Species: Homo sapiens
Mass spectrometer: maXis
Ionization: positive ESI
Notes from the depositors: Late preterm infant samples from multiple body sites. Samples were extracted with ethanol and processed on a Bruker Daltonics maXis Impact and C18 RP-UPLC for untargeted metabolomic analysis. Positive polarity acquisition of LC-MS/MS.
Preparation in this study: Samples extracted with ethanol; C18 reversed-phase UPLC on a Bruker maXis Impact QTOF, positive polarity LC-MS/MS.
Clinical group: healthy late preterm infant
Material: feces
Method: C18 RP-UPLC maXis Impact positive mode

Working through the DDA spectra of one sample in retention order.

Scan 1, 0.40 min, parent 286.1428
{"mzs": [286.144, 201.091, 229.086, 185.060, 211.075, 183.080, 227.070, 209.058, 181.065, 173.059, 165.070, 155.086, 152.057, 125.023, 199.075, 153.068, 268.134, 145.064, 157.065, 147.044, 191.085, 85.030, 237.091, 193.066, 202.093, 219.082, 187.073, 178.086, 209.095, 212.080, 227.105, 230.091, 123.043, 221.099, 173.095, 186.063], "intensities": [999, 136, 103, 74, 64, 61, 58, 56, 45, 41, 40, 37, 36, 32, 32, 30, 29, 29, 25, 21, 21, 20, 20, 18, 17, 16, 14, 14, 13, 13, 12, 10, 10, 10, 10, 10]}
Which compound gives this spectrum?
C17H20NO3+; most likely C17H19NO3 as [M+H]+. No structure assigned. Class: Morphinans.
Chance of each structure for C17H19NO3 [M+H]+: CN1CCC23C4C5=CC1C2C=CC(O)C3OC4=C(O)C=C5 30%; CC1C2C=CC(O)C3Oc4c(O)ccc5c4C23CC5N1C 9%; none of these 61%
Assigned peaks: 286.144 C17H20NO3+ (precursor); 268.134 C17H18NO2+ loss of H2O; 237.091 C16H13O2+ loss of CH7NO; 229.086 C14H13O3+ loss of C3H7N; 227.070 C14H11O3+ loss of C3H9N; 219.082 C16H11O+ loss of CH9NO2; 211.075 C14H11O2+ loss of C3H9NO; 209.095 C15H13O+ loss of C2H7NO2; 201.091 C13H13O2+ loss of C4H7NO; 199.075 C13H11O2+ loss of C4H9NO; 193.066 C14H9O+ loss of C3H11NO2; 191.085 C15H11+ loss of C2H9NO3; 185.060 C12H9O2+; 183.080 C13H11O+; 181.065 C13H9O+; 178.086 C10H12NO2+; 173.095 C12H13O+; 173.059 C11H9O2+; 165.070 C13H9+; 157.065 C11H9O+; 155.086 C12H11+; 147.044 C9H7O2+; 145.064 C10H9O+; 125.023 C6H5O3+; 123.043 C7H7O2+

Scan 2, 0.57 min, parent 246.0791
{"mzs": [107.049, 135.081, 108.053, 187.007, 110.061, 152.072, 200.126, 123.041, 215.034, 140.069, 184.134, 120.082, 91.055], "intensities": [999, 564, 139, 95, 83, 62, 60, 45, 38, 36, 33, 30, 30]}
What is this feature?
Composition C10H16NO4S+; not identified further. Class: Organic sulfuric acids and derivatives.
Assigned peaks: 187.007 C7H7O4S+ loss of C3H9N; 152.072 C8H10NO2+ loss of C2H6O2S; 135.081 C9H11O+; 110.061 C6H8NO+; 107.049 C7H7O+

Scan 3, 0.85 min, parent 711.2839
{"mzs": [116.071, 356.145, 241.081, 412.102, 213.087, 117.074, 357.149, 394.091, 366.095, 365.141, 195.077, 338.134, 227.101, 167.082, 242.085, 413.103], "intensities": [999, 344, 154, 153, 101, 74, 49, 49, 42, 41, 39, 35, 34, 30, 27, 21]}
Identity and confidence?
Composition C30H43N6O14+; not identified further.
Chance of each structure for C15H21N3O7 [2M+H]+: O=C(O)CCC(NC(=O)C1CCC(=O)N1)C(=O)N1CCCC1C(=O)O (in silico) 18%; none of these 82%
Assigned peaks: 116.071 C5H10NO2+
